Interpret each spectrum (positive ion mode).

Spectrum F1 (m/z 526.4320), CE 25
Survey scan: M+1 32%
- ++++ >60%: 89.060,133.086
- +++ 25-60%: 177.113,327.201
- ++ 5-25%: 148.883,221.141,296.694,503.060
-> Ion C27H60NO8+, likely [M+NH4]+ of C27H56O8; structure open. It comes off at 20.2 min.
Possible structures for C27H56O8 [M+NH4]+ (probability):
- CCCCCCCCCCCCCOCCOCCOCCOCCOCCOCCOCCO, p=0.19
- CCCCCCCCCCCC(C)OCCOCCOCCOCCOCCOCCOCCO (in silico), p=0.10
- something else, p=0.71

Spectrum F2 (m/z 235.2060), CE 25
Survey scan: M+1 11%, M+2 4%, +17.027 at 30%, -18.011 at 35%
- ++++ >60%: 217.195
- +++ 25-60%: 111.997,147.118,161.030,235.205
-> The ion is C16H27O+. It comes off at 21.2 min.
Annotated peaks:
- 147.118 C11H15+
- 217.195 C16H25+
- 235.205 precursor
Possible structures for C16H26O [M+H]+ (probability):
- 2-butyl-4-prop-2-enyl-1-oxaspiro[4.5]dec-3-ene, C=CCC1=CC(CCCC)OC12CCCCC2, p=0.06
- 2-cyclohexyladamantan-2-ol, OC1(C2CCCCC2)C2CC3CC(C2)CC1C3, p=0.04
- something else, p=0.90

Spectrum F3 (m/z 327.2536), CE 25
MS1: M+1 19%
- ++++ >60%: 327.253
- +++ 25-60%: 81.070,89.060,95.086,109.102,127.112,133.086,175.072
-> The ion is C19H35O4+. It comes off at 21.1 min.
Annotated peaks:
- 81.070 C6H9+
- 95.086 C7H11+
- 109.102 C8H13+
- 127.112 C8H15O+
- 327.253 precursor

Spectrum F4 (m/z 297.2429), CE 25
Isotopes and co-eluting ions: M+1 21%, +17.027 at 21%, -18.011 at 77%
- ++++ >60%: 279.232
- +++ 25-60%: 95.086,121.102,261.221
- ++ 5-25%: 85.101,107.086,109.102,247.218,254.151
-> The ion is C18H33O3+. It comes off at 21.5 min.
Annotated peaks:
- 85.101 C6H13+
- 95.086 C7H11+
- 107.086 C8H11+
- 109.102 C8H13+
- 121.102 C9H13+
- 279.232 C18H31O2+

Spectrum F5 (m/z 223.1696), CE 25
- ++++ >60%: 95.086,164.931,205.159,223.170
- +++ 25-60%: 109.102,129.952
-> The ion is C14H23O2+. It comes off at 21.1 min.
Annotated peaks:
- 95.086 C7H11+
- 109.102 C8H13+
- 205.159 C14H21O+
- 223.170 precursor
Possible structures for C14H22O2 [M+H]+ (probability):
- CC1CCC2C(=O)C3(O)CCCC13C2(C)C, p=0.11
- CC12CCC(C1)C(C)(C)C1(CCCO1)C2=O, p=0.07
- C=C(C)C1CC(O)C2(C)CC=CCC2(O)C1, p=0.07
- something else, p=0.75

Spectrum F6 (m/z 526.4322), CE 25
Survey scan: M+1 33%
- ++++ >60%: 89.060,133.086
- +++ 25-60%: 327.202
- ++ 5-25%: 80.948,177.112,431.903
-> Ion C27H60NO8+, likely [M+NH4]+ of C27H56O8; structure open. It comes off at 20.4 min.
Possible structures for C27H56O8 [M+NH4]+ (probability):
- CCCCCCCCCCCCCOCCOCCOCCOCCOCCOCCOCCO, p=0.19
- CCCCCCCCCCCC(C)OCCOCCOCCOCCOCCOCCOCCO (in silico), p=0.10
- something else, p=0.71

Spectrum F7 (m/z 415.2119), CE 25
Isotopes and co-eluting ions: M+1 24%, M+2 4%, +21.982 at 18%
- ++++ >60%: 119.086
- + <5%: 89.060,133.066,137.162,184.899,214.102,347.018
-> Ion formula probably C24H31O6+. It comes off at 20.3 min.
Annotated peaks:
- 119.086 C9H11+
Possible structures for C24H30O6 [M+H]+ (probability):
- Dimethyldibenzylidene sorbitol, Cc1ccc(C2OC3COC(c4ccc(C)c(C)c4)OC3C(C(O)CO)O2)cc1C, p=0.12
- CCc1ccc(C2OC3COC(c4ccc(CC)cc4)OC3C(C(O)CO)O2)cc1, p=0.06
- something else, p=0.82

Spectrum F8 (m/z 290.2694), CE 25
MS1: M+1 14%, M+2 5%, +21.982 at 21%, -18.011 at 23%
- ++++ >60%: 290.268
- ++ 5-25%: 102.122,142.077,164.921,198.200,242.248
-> No confident match or formula. It comes off at 20.9 min.

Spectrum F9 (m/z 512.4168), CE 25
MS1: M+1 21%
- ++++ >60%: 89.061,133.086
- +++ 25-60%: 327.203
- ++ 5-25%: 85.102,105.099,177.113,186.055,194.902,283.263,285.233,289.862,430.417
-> Ion C26H58NO8+, likely [M+NH4]+ of C26H54O8; structure open. It comes off at 20.4 min.
Annotated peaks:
- 85.102 C6H13+
- 89.061 C4H9O2+
- 133.086 C6H13O3+
- 177.113 C8H17O4+
- 327.203 C14H31O8+
Possible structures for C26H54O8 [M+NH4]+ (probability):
- Dodecylheptaglycol, CCCCCCCCCCCCOCCOCCOCCOCCOCCOCCOCCO, p=0.30
- CCCCCCCCCCC(C)OCCOCCOCCOCCOCCOCCOCCO (in silico), p=0.05
- something else, p=0.65

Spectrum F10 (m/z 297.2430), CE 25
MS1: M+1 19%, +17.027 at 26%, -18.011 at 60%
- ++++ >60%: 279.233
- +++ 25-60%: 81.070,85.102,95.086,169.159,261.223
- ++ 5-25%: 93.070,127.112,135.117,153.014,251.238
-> The ion is C18H33O3+. It comes off at 21.0 min.
Annotated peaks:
- 81.070 C6H9+
- 85.102 C6H13+
- 93.070 C7H9+
- 95.086 C7H11+
- 127.112 C8H15O+
- 135.117 C10H15+
- 169.159 C11H21O+
- 251.238 C17H31O+
- 261.223 C18H29O+
- 279.233 C18H31O2+

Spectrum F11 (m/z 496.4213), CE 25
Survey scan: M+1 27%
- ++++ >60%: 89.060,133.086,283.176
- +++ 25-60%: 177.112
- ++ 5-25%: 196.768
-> Ion C26H58NO7+, likely [M+NH4]+ of C26H54O7; structure open. It comes off at 20.3 min.
Annotated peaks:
- 283.176 C12H27O7+
Possible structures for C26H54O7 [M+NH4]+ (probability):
- 3,6,9,12,15,18-Hexaoxadotriacontan-1-ol, CCCCCCCCCCCCCCOCCOCCOCCOCCOCCOCCO, p=0.30
- CCCCCCCCCCCCC(C)OCCOCCOCCOCCOCCOCCO (in silico), p=0.07
- something else, p=0.63

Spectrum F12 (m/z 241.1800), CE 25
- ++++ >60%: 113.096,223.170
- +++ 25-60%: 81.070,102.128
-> The ion is C14H25O3+. It comes off at 21.6 min.
Annotated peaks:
- 81.070 C6H9+
- 113.096 C7H13O+
- 223.170 C14H23O2+
Possible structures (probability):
- COC1CCC(OCC2CCC3OC3C2)CC1 as [M+H]+, p=0.11
- CCC(O)(CC)C1(C)CCC(C(=O)O)C(C)(C)O1 as [M+H-H2O]+, p=0.07
- 4,10-dimethyl-5,7,9-trioxadispiro[5.1.58.26]pentadecane, CC1CCCC2(CCC3(CCCC(C)O3)O2)O1 as [M+H]+, p=0.05
- something else, p=0.77

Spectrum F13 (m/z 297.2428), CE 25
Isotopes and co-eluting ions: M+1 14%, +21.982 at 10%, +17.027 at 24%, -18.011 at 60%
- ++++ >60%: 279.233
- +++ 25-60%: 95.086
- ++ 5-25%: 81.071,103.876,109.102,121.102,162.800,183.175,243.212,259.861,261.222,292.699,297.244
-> The ion is C18H33O3+. It comes off at 20.8 min.
Annotated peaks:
- 81.071 C6H9+
- 95.086 C7H11+
- 109.102 C8H13+
- 121.102 C9H13+
- 183.175 C12H23O+
- 243.212 C18H27+
- 261.222 C18H29O+
- 279.233 C18H31O2+
- 297.244 precursor

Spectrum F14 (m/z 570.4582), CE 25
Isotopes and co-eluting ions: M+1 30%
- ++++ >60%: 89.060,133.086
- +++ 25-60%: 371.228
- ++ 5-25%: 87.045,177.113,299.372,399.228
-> Ion C29H64NO9+, likely [M+NH4]+ of C29H60O9; structure open. It comes off at 20.4 min.
Annotated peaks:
- 87.045 C4H7O2+
- 89.060 C4H9O2+
- 133.086 C6H13O3+
- 177.113 C8H17O4+
- 371.228 C16H35O9+
Possible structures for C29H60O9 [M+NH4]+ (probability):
- CCCCCCCCCCCC(C)OCCOCCOCCOCCOCCOCCOCCOCCO, p=0.26
- CCCCCCCCCCCCCOCCOCCOCCOCCOCCOCCOCCOCCO, p=0.14
- CCCCCCCCCCC(CC)OCCOCCOCCOCCOCCOCCOCCOCCO (in silico), p=0.04
- CCCCCCC(CCCCCC)OCCOCCOCCOCCOCCOCCOCCOCCO (in silico), p=0.03
- something else, p=0.53

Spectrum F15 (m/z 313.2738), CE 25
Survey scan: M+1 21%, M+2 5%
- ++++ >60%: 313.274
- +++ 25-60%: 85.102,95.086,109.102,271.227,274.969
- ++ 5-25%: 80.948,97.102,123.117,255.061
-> The ion is C19H37O3+. It comes off at 20.3 min.
Annotated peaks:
- 85.102 C6H13+
- 95.086 C7H11+
- 97.102 C7H13+
- 109.102 C8H13+
- 123.117 C9H15+
- 313.274 precursor

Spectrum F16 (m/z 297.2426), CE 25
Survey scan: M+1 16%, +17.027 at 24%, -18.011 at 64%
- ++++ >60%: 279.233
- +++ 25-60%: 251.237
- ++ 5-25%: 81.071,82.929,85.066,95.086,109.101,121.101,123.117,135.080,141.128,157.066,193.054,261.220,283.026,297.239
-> The ion is C18H33O3+. It comes off at 20.6 min.
Annotated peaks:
- 81.071 C6H9+
- 85.066 C5H9O+
- 95.086 C7H11+
- 109.101 C8H13+
- 121.101 C9H13+
- 123.117 C9H15+
- 141.128 C9H17O+
- 251.237 C17H31O+
- 279.233 C18H31O2+

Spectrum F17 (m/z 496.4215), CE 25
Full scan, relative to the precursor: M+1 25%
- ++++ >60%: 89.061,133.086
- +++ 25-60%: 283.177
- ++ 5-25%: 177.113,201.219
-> Ion C26H58NO7+, likely [M+NH4]+ of C26H54O7; structure open. It comes off at 20.2 min.
Annotated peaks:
- 283.177 C12H27O7+
Possible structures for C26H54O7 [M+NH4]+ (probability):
- 3,6,9,12,15,18-Hexaoxadotriacontan-1-ol, CCCCCCCCCCCCCCOCCOCCOCCOCCOCCOCCO, p=0.30
- CCCCCCCCCCCCC(C)OCCOCCOCCOCCOCCOCCO (in silico), p=0.07
- something else, p=0.63

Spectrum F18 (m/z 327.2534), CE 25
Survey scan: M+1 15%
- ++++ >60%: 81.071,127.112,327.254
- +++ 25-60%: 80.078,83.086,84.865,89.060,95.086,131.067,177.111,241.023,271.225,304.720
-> The ion is C19H35O4+. It comes off at 21.8 min.
Annotated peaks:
- 81.071 C6H9+
- 83.086 C6H11+
- 95.086 C7H11+
- 127.112 C8H15O+
- 327.254 precursor
Possible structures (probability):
- bempedoic acid, CC(C)(CCCCCC(O)CCCCCC(C)(C)C(=O)O)C(=O)O as [M+H-H2O]+, p=0.13
- 1,2-dihydroxyheptadec-16-yn-4-yl acetate, C#CCCCCCCCCCCCC(CC(O)CO)OC(C)=O as [M+H]+, p=0.07
- Avocadyne Acetate, C#CCCCCCCCCCCCC(O)CC(O)COC(C)=O as [M+H]+, p=0.05
- Avocadyne 2-acetate, C#CCCCCCCCCCCCC(O)CC(CO)OC(C)=O as [M+H]+, p=0.04
- something else, p=0.71

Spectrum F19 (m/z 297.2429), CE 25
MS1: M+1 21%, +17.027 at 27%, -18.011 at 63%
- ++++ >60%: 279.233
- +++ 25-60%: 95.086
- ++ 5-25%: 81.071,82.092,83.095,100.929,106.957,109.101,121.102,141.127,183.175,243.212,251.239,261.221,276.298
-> The ion is C18H33O3+. It comes off at 21.3 min.
Annotated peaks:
- 81.071 C6H9+
- 95.086 C7H11+
- 109.101 C8H13+
- 121.102 C9H13+
- 183.175 C12H23O+
- 243.212 C18H27+
- 251.239 C17H31O+
- 279.233 C18H31O2+

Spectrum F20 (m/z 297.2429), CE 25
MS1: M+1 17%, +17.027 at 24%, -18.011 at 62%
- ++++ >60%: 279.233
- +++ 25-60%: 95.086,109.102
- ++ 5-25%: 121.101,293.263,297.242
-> The ion is C18H33O3+. Likely class: Fatty Acyls. It comes off at 21.4 min.
Annotated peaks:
- 95.086 C7H11+
- 109.102 C8H13+
- 121.101 C9H13+
- 279.233 C18H31O2+
- 297.242 precursor

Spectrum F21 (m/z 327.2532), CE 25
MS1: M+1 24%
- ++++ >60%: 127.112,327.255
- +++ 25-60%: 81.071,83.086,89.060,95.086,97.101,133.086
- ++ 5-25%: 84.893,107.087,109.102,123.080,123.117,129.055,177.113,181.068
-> The ion is C19H35O4+. It comes off at 20.2 min.
Annotated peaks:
- 81.071 C6H9+
- 83.086 C6H11+
- 95.086 C7H11+
- 97.101 C7H13+
- 107.087 C8H11+
- 109.102 C8H13+
- 123.080 C8H11O+
- 123.117 C9H15+
- 127.112 C8H15O+
- 129.055 C6H9O3+
- 327.255 precursor

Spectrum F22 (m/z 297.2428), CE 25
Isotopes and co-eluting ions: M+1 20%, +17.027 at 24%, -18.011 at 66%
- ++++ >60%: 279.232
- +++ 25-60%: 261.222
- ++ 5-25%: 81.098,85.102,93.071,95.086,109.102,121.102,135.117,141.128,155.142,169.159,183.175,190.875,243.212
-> The ion is C18H33O3+. It comes off at 21.7 min.
Annotated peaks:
- 85.102 C6H13+
- 93.071 C7H9+
- 95.086 C7H11+
- 109.102 C8H13+
- 121.102 C9H13+
- 135.117 C10H15+
- 141.128 C9H17O+
- 169.159 C11H21O+
- 183.175 C12H23O+
- 243.212 C18H27+
- 261.222 C18H29O+
- 279.232 C18H31O2+

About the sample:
Source: Homo sapiens
Acquired on: Thermo Q Exactive Orbitrap
Strain: RCC4
Extract: methanol-chloroform lipid extraction
Method: positive ion mode
Medium: DMEM with 10% fetal bovine serum
Genotype: STBD1 knockdown (shSTBD1)
Material: renal cancer cells
Study: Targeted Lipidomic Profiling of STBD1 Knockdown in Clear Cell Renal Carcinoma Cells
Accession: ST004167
